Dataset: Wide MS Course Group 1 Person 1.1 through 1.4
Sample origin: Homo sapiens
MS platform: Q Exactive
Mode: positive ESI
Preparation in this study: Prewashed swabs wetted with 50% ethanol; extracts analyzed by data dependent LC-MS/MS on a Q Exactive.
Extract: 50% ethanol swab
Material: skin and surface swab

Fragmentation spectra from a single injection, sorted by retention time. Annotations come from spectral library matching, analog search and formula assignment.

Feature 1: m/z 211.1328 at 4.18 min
1. 81.0340:553 = C5H5O+
2. 81.0704:405 = C6H9+
3. 83.0497:531 = C5H7O+
4. 83.0861:541 = C6H11+
5. 93.0703:366 = C7H9+
6. 95.0495:529 = C6H7O+
7. 95.0859:347 = C7H11+
8. 99.0444:497 = C5H7O2+
9. 105.0338:562 = C7H5O+
10. 111.0443:999 = C6H7O2+
11. 133.1012:437 = C10H13+ (C2H6O3 lost)
12. 149.0596:950 = C9H9O2+ (C3H10O lost)
13. 193.1221:729 = C12H17O2+ (H2O lost)
14. 211.1324:871 = C12H19O3+ (precursor)
-> The ion is C12H19O3+. Confidence 1.00.

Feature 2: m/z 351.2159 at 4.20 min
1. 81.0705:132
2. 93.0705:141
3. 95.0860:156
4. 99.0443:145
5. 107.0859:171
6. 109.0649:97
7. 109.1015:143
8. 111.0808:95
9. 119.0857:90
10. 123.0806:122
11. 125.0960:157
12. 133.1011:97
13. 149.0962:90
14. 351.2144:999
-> No annotation.

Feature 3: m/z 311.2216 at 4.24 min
1. 81.0704:330 = C6H9+
2. 93.0703:346 = C7H9+
3. 95.0859:565 = C7H11+
4. 99.0808:524 = C6H11O+
5. 107.0858:343 = C8H11+
6. 109.1014:583 = C8H13+
7. 119.0856:317 = C9H11+
8. 125.0962:305
9. 133.1012:350 = C10H13+
10. 139.1116:359 = C9H15O+
11. 151.1116:367 = C10H15O+
12. 155.1065:457 = C9H15O2+
13. 275.2000:625 = C18H27O2+ (2 H2O lost)
14. 293.2104:999 = C18H29O3+ (H2O lost)
-> The ion is C18H31O4+. Confidence 1.00.

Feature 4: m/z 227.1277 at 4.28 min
1. 81.0705:297 = C6H9+
2. 83.0861:185 = C6H11+
3. 93.0701:203 = C7H9+
4. 95.0859:362 = C7H11+
5. 97.1016:410 = C7H13+
6. 107.0858:312 = C8H11+
7. 109.1015:984 = C8H13+
8. 123.0806:239
9. 125.0962:576
10. 133.1011:176 = C10H13+ (C2H6O4 lost)
11. 151.1116:226 = C10H15O+ (C2H4O3 lost)
12. 189.1120:261 = C9H17O4+ (C3H2 lost)
13. 209.1535:236
14. 227.1273:999 = C12H19O4+ (precursor)
-> The ion is C12H19O4+. Confidence 0.99.

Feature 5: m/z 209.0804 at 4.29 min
1. 93.0703:256 = C7H9+
2. 95.0859:250 = C7H11+
3. 99.0444:375 = C5H7O2+
4. 105.0337:290 = C7H5O+
5. 121.0650:337 = C8H9O+ (C3H4O3 lost)
6. 123.0805:243
7. 133.1011:293
8. 149.0596:999 = C9H9O2+ (C2H4O2 lost)
9. 153.0909:259 = C9H13O2+ (C2O2 lost)
10. 169.0591:431
11. 177.0547:235 = C10H9O3+ (CH4O lost)
12. 178.0645:343
13. 187.0695:440
14. 196.0749:710
-> The ion is C11H13O4+. Confidence 1.00.
Ranked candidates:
- Genipin, COC(=O)C1=COC(O)C2C(CO)=CCC12 as [M+H-H2O]+: 0.17
- 3,3-dimethoxy-1-phenylpropane-1,2-dione, COC(OC)C(=O)C(=O)c1ccccc1 as [M+H]+: 0.07
- dimethyl 2-phenylpropanedioate, COC(=O)C(C(=O)OC)c1ccccc1 as [M+H]+: 0.04
- none of these: 0.72

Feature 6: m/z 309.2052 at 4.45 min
1. 81.0705:673 = C6H9+
2. 93.0703:656 = C7H9+
3. 95.0496:532 = C6H7O+
4. 95.0859:847 = C7H11+
5. 99.0444:771 = C5H7O2+
6. 99.0807:607 = C6H11O+
7. 107.0858:809 = C8H11+
8. 109.0651:596 = C7H9O+
9. 109.1015:635 = C8H13+
10. 121.1013:626 = C9H13+
11. 123.0805:594
12. 125.0961:692
13. 291.1945:999 = C18H27O3+ (H2O lost)
14. 309.2088:756 = C18H29O4+ (precursor)
-> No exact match. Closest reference: FA 18:3;O2 ([M+H-H2O]+ 293.2111), shifted by +15.9949 (+O). Ion formula C18H29O4+. Treat the relationship as a lead only.

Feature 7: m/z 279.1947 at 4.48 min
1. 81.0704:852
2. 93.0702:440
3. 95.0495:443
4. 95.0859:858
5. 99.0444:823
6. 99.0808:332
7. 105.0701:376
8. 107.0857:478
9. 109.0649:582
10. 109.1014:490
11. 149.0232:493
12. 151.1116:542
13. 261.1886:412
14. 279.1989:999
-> Unassigned.

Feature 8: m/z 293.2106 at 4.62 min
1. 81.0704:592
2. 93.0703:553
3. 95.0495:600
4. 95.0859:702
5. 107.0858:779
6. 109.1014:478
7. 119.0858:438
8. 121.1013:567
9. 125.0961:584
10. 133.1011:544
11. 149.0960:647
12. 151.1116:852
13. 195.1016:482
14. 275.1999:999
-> Unassigned.

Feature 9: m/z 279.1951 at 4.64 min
1. 81.0704:878 = C6H9+
2. 93.0703:633 = C7H9+
3. 95.0859:999 = C7H11+
4. 107.0857:740 = C8H11+
5. 109.0650:443 = C7H9O+
6. 109.1013:768 = C8H13+
7. 111.1170:446 = C8H15+
8. 121.1013:569 = C9H13+
9. 125.0597:904 = C7H9O2+
10. 127.1118:501
11. 135.1168:515 = C10H15+
12. 149.0231:488
13. 261.1882:390
14. 279.1992:771
-> Level 3: related to the [M+H]+ ion of b-Caryophyllene oxide, C=C1CCC2OC2(C)CCC2C1CC2(C)C, with +C2H2O2 (+58.0055 Da). Formula C17H26O3, [M+H]+. The scaffold is a hypothesis.

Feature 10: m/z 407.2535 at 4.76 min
1. 81.0704:97 = C6H9+
2. 85.1016:46 = C6H13+
3. 87.0446:54 = C4H7O2+
4. 93.0704:42 = C7H9+
5. 95.0859:113 = C7H11+
6. 107.0858:56 = C8H11+
7. 121.0397:999 = C6H5N2O+
8. 121.1011:42 = C9H13+
9. 122.0431:68
10. 139.0500:79 = C6H7N2O2+
11. 155.1427:68 = C10H19O+
12. 389.2427:638 = C22H33N2O4+ (H2O lost)
13. 390.2458:206
14. 407.2530:680 = C22H35N2O5+ (precursor)
-> Formula C22H34N2O5 ([M+H]+), rings plus double bonds: 7. No structure assigned.

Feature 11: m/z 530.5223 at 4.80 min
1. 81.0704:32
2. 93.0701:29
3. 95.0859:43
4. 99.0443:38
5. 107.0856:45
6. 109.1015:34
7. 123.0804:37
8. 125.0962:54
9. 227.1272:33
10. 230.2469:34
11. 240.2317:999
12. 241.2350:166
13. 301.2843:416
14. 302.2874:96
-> Unassigned.

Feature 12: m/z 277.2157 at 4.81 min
1. 81.0704:980 = C6H9+
2. 91.0546:588 = C7H7+
3. 93.0703:999 = C7H9+
4. 95.0860:978 = C7H11+
5. 105.0701:693 = C8H9+
6. 107.0858:846 = C8H11+
7. 109.0649:551 = C7H9O+
8. 109.1014:671 = C8H13+
9. 119.0858:417 = C9H11+
10. 121.1013:784 = C9H13+
11. 133.1011:598 = C10H13+
12. 135.1166:707 = C10H15+
13. 147.1167:441 = C11H15+
14. 149.0230:726
-> [M+H-H2O]+ of C18H30O3. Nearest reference: FA 18:3;O; the fit is partial.

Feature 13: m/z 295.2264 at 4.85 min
1. 81.0704:506 = C6H9+
2. 93.0702:439 = C7H9+
3. 95.0859:550 = C7H11+
4. 99.0808:320 = C6H11O+
5. 107.0858:377 = C8H11+
6. 109.1014:392 = C8H13+
7. 121.1012:381 = C9H13+
8. 125.0961:333
9. 133.0647:999 = C9H9O+
10. 133.1012:269 = C10H13+
11. 135.1167:270 = C10H15+
12. 151.1116:488 = C10H15O+
13. 167.1064:290 = C10H15O2+
14. 277.2202:607
-> Ion C18H31O3+, likely [M+H]+ of C18H30O3; structure open. Confidence 0.92.

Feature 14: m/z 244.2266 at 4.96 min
1. 81.0704:123 = C6H9+
2. 83.0860:117 = C6H11+
3. 85.1016:248 = C6H13+
4. 95.0859:375 = C7H11+
5. 96.0893:26
6. 97.1015:53 = C7H13+
7. 109.1014:237 = C8H13+
8. 110.1047:22
9. 123.1169:46 = C9H15+
10. 183.1742:137 = C12H23O+ (C2H7NO lost)
11. 226.2160:283 = C14H28NO+ (H2O lost)
12. 227.2001:964 = C14H27O2+ (NH3 lost)
13. 228.2036:188
14. 244.2266:999 = C14H30NO2+ (precursor)
-> The ion is C14H30NO2+. Likely class: Organonitrogen compounds. Confidence 1.00.

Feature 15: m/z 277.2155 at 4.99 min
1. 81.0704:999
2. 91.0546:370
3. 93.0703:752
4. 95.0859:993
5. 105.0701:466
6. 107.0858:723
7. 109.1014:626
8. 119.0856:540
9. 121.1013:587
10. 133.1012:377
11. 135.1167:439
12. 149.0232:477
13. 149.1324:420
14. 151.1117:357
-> Not annotated.

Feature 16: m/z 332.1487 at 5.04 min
1. 105.0337:107 = C7H5O+ benzoyl
2. 149.0595:999 = C9H9O2+ (*CCOC(=O)c1ccccc1)
3. 150.0627:120
-> C18H18O5, seen as [M+NH4]+; assigned to Diethylene glycol dibenzoate, O=C(OCCOCCOC(=O)c1ccccc1)c1ccccc1. Confidence 0.97.
Ranked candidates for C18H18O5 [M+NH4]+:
- Diethylene glycol dibenzoate, O=C(OCCOCCOC(=O)c1ccccc1)c1ccccc1: 0.97
- none of these: 0.03

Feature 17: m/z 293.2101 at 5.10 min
1. 81.0704:137 = C6H9+
2. 93.0702:127 = C7H9+
3. 95.0495:138 = C6H7O+
4. 95.0859:144 = C7H11+
5. 99.0808:109 = C6H11O+
6. 107.0858:126 = C8H11+
7. 109.1014:90 = C8H13+
8. 121.1013:100 = C9H13+
9. 125.0961:90
10. 133.1010:85 = C10H13+
11. 151.1115:229 = C10H15O+
12. 275.2002:114 = C18H27O2+ (H2O lost)
13. 277.2200:225
14. 293.2103:999 = C18H29O3+ (precursor)
-> The ion is C18H29O3+. Likely class: Fatty Acyls. Confidence 1.00.

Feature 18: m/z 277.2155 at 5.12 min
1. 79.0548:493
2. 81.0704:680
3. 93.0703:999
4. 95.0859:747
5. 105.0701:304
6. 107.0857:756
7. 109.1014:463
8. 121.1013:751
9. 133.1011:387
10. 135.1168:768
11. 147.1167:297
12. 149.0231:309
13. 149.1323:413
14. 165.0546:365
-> Unknown.

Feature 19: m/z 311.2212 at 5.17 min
1. 81.0704:76 = C6H9+
2. 83.0860:50 = C6H11+
3. 93.0703:55 = C7H9+
4. 95.0859:98 = C7H11+
5. 97.1015:66 = C7H13+
6. 99.0808:67 = C6H11O+
7. 107.0858:59 = C8H11+
8. 109.1013:61 = C8H13+
9. 121.1013:46 = C9H13+
10. 125.0962:67
11. 268.2634:54
12. 275.2005:70 = C18H27O2+ (2 H2O lost)
13. 293.2106:999 = C18H29O3+ (H2O lost)
14. 294.2141:241
-> The ion is C18H31O4+. Confidence 1.00.

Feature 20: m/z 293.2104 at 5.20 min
1. 81.0704:257 = C6H9+
2. 93.0703:189 = C7H9+
3. 95.0496:154 = C6H7O+
4. 95.0859:244 = C7H11+
5. 99.0807:146 = C6H11O+
6. 107.0858:191 = C8H11+
7. 109.1014:167 = C8H13+
8. 125.0961:209
9. 133.1011:162 = C10H13+
10. 149.0960:149 = C10H13O+
11. 151.1116:240 = C10H15O+
12. 275.2045:227
13. 277.2202:241
14. 293.2106:999 = C18H29O3+ (precursor)
-> The ion is C18H29O3+. Likely class: Fatty Acyls. Confidence 1.00.

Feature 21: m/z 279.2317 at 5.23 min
1. 79.0547:85 = C6H7+
2. 81.0704:967 = C6H9+
3. 93.0703:145 = C7H9+
4. 95.0859:999 = C7H11+
5. 107.0858:142 = C8H11+
6. 109.1014:400 = C8H13+
7. 121.1013:112 = C9H13+
8. 123.1169:235 = C9H15+
9. 133.1011:79 = C10H13+
10. 135.1167:110 = C10H15+
11. 137.1324:159 = C10H17+
12. 149.1324:84 = C11H17+
13. 173.1323:104
14. 279.2312:253 = C18H31O2+ (precursor)
-> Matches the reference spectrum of FA 18:3: C18H30O2, ion [M+H]+.

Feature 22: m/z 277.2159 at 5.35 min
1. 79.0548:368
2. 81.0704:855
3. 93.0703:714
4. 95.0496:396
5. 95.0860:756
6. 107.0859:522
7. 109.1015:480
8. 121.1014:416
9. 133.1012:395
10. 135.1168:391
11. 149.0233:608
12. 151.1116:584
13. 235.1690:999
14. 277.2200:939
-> No confident match or formula.

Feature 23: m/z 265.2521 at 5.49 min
1. 81.0704:497 = C6H9+
2. 83.0860:433 = C6H11+
3. 93.0703:196 = C7H9+
4. 95.0859:615 = C7H11+
5. 97.1015:426 = C7H13+
6. 107.0858:202 = C8H11+
7. 109.1014:387 = C8H13+
8. 111.1170:211 = C8H15+
9. 121.1012:369 = C9H13+
10. 123.1169:183 = C9H15+
11. 135.1168:411 = C10H15+
12. 149.1323:260 = C11H17+
13. 247.2417:525 = C18H31+ (H2O lost)
14. 265.2521:999 = C18H33O+ (precursor)
-> The ion is C18H33O+. Confidence 1.00.

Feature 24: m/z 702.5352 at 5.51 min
1. 85.1017:229 = C6H13+
2. 87.0445:105 = C4H7O2+
3. 89.0602:999 = C4H9O2+
4. 90.0634:41
5. 99.1171:42 = C7H15+
6. 117.0912:98 = C6H13O2+
7. 131.0703:36
8. 133.0859:656 = C6H13O3+
9. 134.0892:42
10. 177.1119:218 = C8H17O4+
11. 183.2104:36
12. 221.1380:45 = C10H21O5+
13. 315.2891:34
14. 685.5089:40
-> Ion C35H76NO12+, likely [M+NH4]+ of C35H72O12; structure open. Confidence 0.92.
Ranked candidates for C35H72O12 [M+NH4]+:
- CCCCCCCCCCCCCOCCOCCOCCOCCOCCOCCOCCOCCOCCOCCOCCO: 0.30
- CC(C)CCCCCCCCCCOCCOCCOCCOCCOCCOCCOCCOCCOCCOCCOCCO: 0.08
- none of these: 0.62

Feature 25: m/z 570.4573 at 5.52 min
1. 85.1017:279 = C6H13+
2. 87.0445:52 = C4H7O2+
3. 89.0601:999 = C4H9O2+
4. 90.0634:48
5. 99.1171:46 = C7H15+
6. 117.0911:61 = C6H13O2+
7. 133.0859:707 = C6H13O3+
8. 134.0892:56
9. 177.1119:235 = C8H17O4+
10. 221.1381:46 = C10H21O5+
11. 315.2885:43
12. 371.2269:92 = C16H35O9+
13. 553.4303:119 = C29H61O9+ (NH3 lost)
14. 554.4337:48
-> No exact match. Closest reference: Polidocanol, CCCCCCCCCCCCOCCOCCOCCOCCOCCOCCOCCOCCOCCO ([M+NH4]+ 600.4681), shifted by -30.0106 (-CH2O). Ion C29H64NO9+, neutral C29H60O9. Treat the relationship as a lead only.

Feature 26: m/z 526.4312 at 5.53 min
1. 85.1016:280 = C6H13+
2. 87.0445:42 = C4H7O2+
3. 89.0602:999
4. 90.0634:45
5. 99.1171:46 = C7H15+
6. 111.1170:42 = C8H15+
7. 117.0911:48 = C6H13O2+
8. 133.0859:710
9. 134.0891:53
10. 177.1119:221
11. 221.1379:46
12. 327.2007:158 = C14H31O8+
13. 509.4042:164 = C27H57O8+ (NH3 lost)
14. 510.4074:64
-> Ion C27H60NO8+, likely [M+NH4]+ of C27H56O8; structure open. Confidence 0.95.
Ranked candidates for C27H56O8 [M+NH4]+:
- CCCCCCCCCCCCCOCCOCCOCCOCCOCCOCCOCCO: 0.19
- CCCCCCCCCCCC(C)OCCOCCOCCOCCOCCOCCOCCO (in silico): 0.10
- none of these: 0.71

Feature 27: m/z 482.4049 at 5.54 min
1. 85.1017:291 = C6H13+
2. 89.0602:999
3. 90.0634:47
4. 99.1172:44 = C7H15+
5. 111.1171:39
6. 133.0859:683
7. 134.0892:49
8. 177.1119:217
9. 195.1223:39
10. 271.2625:39
11. 283.1747:268 = C12H27O7+
12. 284.1781:48
13. 465.3781:227 = C25H53O7+ (NH3 lost)
14. 466.3813:92
-> Ion C25H56NO7+, likely [M+NH4]+ of C25H52O7; structure open. Likely class: Organooxygen compounds. Confidence 0.99.
Ranked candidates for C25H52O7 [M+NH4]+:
- CCCCCCCCCCCCCOCCOCCOCCOCCOCCOCCO: 0.30
- CC(C)CCCCCCCCCCOCCOCCOCCOCCOCCOCCO: 0.09
- none of these: 0.61

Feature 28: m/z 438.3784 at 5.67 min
1. 85.1016:160 = C6H13+
2. 89.0601:999
3. 90.0634:49
4. 133.0859:640
5. 134.0893:42
6. 151.0963:46 = C6H15O4+
7. 177.1118:122
8. 183.2106:22
9. 195.1225:52 = C8H19O5+
10. 239.1485:426 = C10H23O6+
11. 240.1520:59
12. 271.2626:22
13. 421.3516:184 = C23H49O6+ (NH3 lost)
14. 422.3552:61
-> Ion C23H52NO6+, likely [M+NH4]+ of C23H48O6; structure open. Confidence 0.99.
Ranked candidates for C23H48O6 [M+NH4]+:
- 2-[2-[2-[2-(2-tridecoxyethoxy)ethoxy]ethoxy]ethoxy]ethanol, CCCCCCCCCCCCCOCCOCCOCCOCCOCCO: 0.30
- none of these: 0.70

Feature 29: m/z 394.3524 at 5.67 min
1. 85.1016:149 = C6H13+
2. 89.0602:999
3. 90.0634:47
4. 97.1017:16
5. 99.1172:16
6. 107.0705:68 = C4H11O3+
7. 133.0859:494
8. 134.0892:37
9. 151.0963:85 = C6H15O4+
10. 177.1120:113
11. 195.1225:759 = C8H19O5+
12. 196.1259:80
13. 377.3256:270 = C21H45O5+ (NH3 lost)
14. 378.3289:80
-> Ion C21H48NO5+, likely [M+NH4]+ of C21H44O5; structure open. Confidence 0.97.
Ranked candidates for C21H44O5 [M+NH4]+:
- 2-[2-[2-(2-tridecoxyethoxy)ethoxy]ethoxy]ethanol, CCCCCCCCCCCCCOCCOCCOCCOCCO: 0.30
- 2-[2-[2-[2-(11-methyldodecoxy)ethoxy]ethoxy]ethoxy]ethanol, CC(C)CCCCCCCCCCOCCOCCOCCOCCO: 0.05
- none of these: 0.65

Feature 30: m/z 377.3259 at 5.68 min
1. 85.1017:176 = C6H13+
2. 89.0602:999
3. 90.0634:55
4. 107.0706:78 = C4H11O3+
5. 115.0867:28
6. 133.0859:427
7. 134.0891:33
8. 151.0964:93 = C6H15O4+
9. 177.1120:74
10. 195.1225:397 = C8H19O5+
11. 196.1261:42
12. 255.2314:24
13. 337.1820:40
14. 377.3232:43 = C21H45O5+ (precursor)
-> Ion C21H45O5+, likely [M+H]+ of C21H44O5; structure open. Confidence 0.99.
Ranked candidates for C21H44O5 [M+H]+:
- 2-[2-[2-(2-tridecoxyethoxy)ethoxy]ethoxy]ethanol, CCCCCCCCCCCCCOCCOCCOCCOCCO: 0.43
- 2-[2-[2-[2-(11-methyldodecoxy)ethoxy]ethoxy]ethoxy]ethanol, CC(C)CCCCCCCCCCOCCOCCOCCOCCO: 0.05
- none of these: 0.52

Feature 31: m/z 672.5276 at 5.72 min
1. 83.0860:24
2. 85.1017:98 = C6H13+
3. 87.0445:95 = C4H7O2+
4. 89.0602:999 = C4H9O2+
5. 90.0634:50
6. 97.1015:28
7. 117.0911:51 = C6H13O2+
8. 131.0703:33
9. 133.0859:640 = C6H13O3+
10. 134.0892:43
11. 177.1119:220 = C8H17O4+
12. 221.1379:40 = C10H21O5+
13. 459.2793:81 = C20H43O11+
14. 672.5261:24 = C34H74NO11+ (precursor)
-> Ion C34H74NO11+, likely [M+NH4]+ of C34H70O11; structure open. Likely class: Organooxygen compounds. Confidence 0.91.
Ranked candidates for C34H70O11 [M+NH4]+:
- CCCCCCCCCCCCCCOCCOCCOCCOCCOCCOCCOCCOCCOCCOCCO: 0.28
- CCCCCCCCCCCCC(C)OCCOCCOCCOCCOCCOCCOCCOCCOCCOCCO (in silico): 0.05
- none of these: 0.67

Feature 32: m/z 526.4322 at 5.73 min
1. 85.1017:170 = C6H13+
2. 87.0445:51 = C4H7O2+
3. 89.0602:999
4. 90.0633:49
5. 93.0703:44 = C7H9+
6. 95.0859:45 = C7H11+
7. 97.1017:44 = C7H13+
8. 117.0912:43 = C6H13O2+
9. 133.0859:684
10. 134.0892:52
11. 177.1120:209
12. 283.1749:45 = C12H27O7+
13. 327.2010:175 = C14H31O8+
14. 509.4054:120 = C27H57O8+ (NH3 lost)
-> Ion C27H60NO8+, likely [M+NH4]+ of C27H56O8; structure open. Confidence 0.94.
Ranked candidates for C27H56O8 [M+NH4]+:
- CCCCCCCCCCCCCOCCOCCOCCOCCOCCOCCOCCO: 0.19
- CCCCCCCCCCCC(C)OCCOCCOCCOCCOCCOCCOCCO (in silico): 0.10
- none of these: 0.71

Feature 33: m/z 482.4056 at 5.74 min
1. 85.1017:175 = C6H13+
2. 87.0445:35
3. 89.0602:999
4. 90.0635:50
5. 117.0911:36
6. 133.0859:609
7. 134.0892:34
8. 177.1120:184
9. 239.1483:38
10. 271.2625:39
11. 283.1747:229 = C12H27O7+
12. 284.1768:36
13. 465.3780:157 = C25H53O7+ (NH3 lost)
14. 466.3816:61
-> Ion C25H56NO7+, likely [M+NH4]+ of C25H52O7; structure open. Confidence 1.00.
Ranked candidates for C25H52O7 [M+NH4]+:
- CCCCCCCCCCCCCOCCOCCOCCOCCOCCOCCO: 0.30
- CC(C)CCCCCCCCCCOCCOCCOCCOCCOCCOCCO: 0.12
- none of these: 0.58
